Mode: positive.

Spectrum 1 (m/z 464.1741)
133.049(999) = C5H9O4+; 115.039(443) = C5H7O3+; 150.076(425) = C5H12NO4+; 295.101(182) = C11H19O9+; 177.053(182) = C10H9O3+; 259.080(161) = C11H15O7+; 464.174(134) = precursor; 145.048(130) = C6H9O4+; 312.126(121) = C11H22NO9+; 87.045(110) = C4H7O2+; 332.133(95) = C14H22NO8+; 249.074(93) = C13H13O5+; 180.085(86) = C6H14NO5+; 163.058(84) = C6H11O5+; 315.104(84) = C14H19O8+; 97.029(83) = C5H5O2+; 134.053(65); 277.090(56) = C11H17O8+; 153.053(51) = C8H9O3+; 127.038(46) = C6H7O3+; 131.048(46) = C9H7O+; 219.062(46); 195.063(43) = C10H11O4+
Annotation: Composition C19H30NO12+; not identified further. Elutes at 0.4 min.

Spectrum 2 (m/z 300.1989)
283.174(999) = C12H27O7+ (NH3 lost); 133.086(988) = C6H13O3+ (piece *CCOCCOCCO); 89.061(635) = C4H9O2+ (piece *CCOCCO); 177.112(445); 284.177(214); 239.153(153); 195.121(106) = C8H19O5+ (piece *OCCOCCOCCOCCO); 221.136(77) = C10H21O5+ (piece *CCOCCOCCOCCOCCO); 134.090(70); 159.081(63) = C11H11O+; 115.056(47); 283.021(40)
Annotation: Best structure, with high confidence: Hexaethylene glycol, OCCOCCOCCOCCOCCOCCO (C12H26O7, [M+NH4]+). Elutes at 0.5 min.
Ranked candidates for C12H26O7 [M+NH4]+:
- Hexaethylene glycol, OCCOCCOCCOCCOCCOCCO: 91%
- not listed: 9%

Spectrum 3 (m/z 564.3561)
547.333(999) = C24H51O13+ (NH3 lost); 133.086(669) = C6H13O3+ (piece *CCOCCOCCO); 564.357(632) = precursor; 177.113(430) = C8H17O4+ (piece *CCOCCOCCOCCO); 89.061(296) = C4H9O2+ (piece *CCOCCO); 548.342(217); 221.141(194); 159.080(112) = C11H11O+; 87.046(99); 205.070(93) = C8H13O6+; 90.065(79); 327.208(77); 134.094(63); 265.164(59) = C12H25O6+ (piece *CCOCCOCCOCCOCCOCCO); 133.111(59); 203.105(59) = C13H15O2+; 114.060(54); 117.092(52) = C6H13O2+; 329.086(51); 175.097(51) = C8H15O4+; 309.194(48); 517.125(46); 237.131(46) = C10H21O6+ (piece *OCCOCCOCCOCCOCCO); 503.290(43); 115.056(43); 178.114(40); 397.234(40)
Annotation: Best structure, with high confidence: dodecaethylene glycol, OCCOCCOCCOCCOCCOCCOCCOCCOCCOCCOCCOCCO (C24H50O13, [M+NH4]+). Elutes at 0.5 min.
Ranked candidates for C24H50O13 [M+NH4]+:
- dodecaethylene glycol, OCCOCCOCCOCCOCCOCCOCCOCCOCCOCCOCCOCCO: 93%
- not listed: 7%

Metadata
Source given for the study: eudicotyledons
Instrument: Maxis II q-TOF
Preparation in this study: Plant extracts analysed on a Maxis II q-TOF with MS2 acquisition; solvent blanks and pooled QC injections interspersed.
Material: main branch
Dataset: Various plant parts
Keywords: Euphorbia, LC-MS
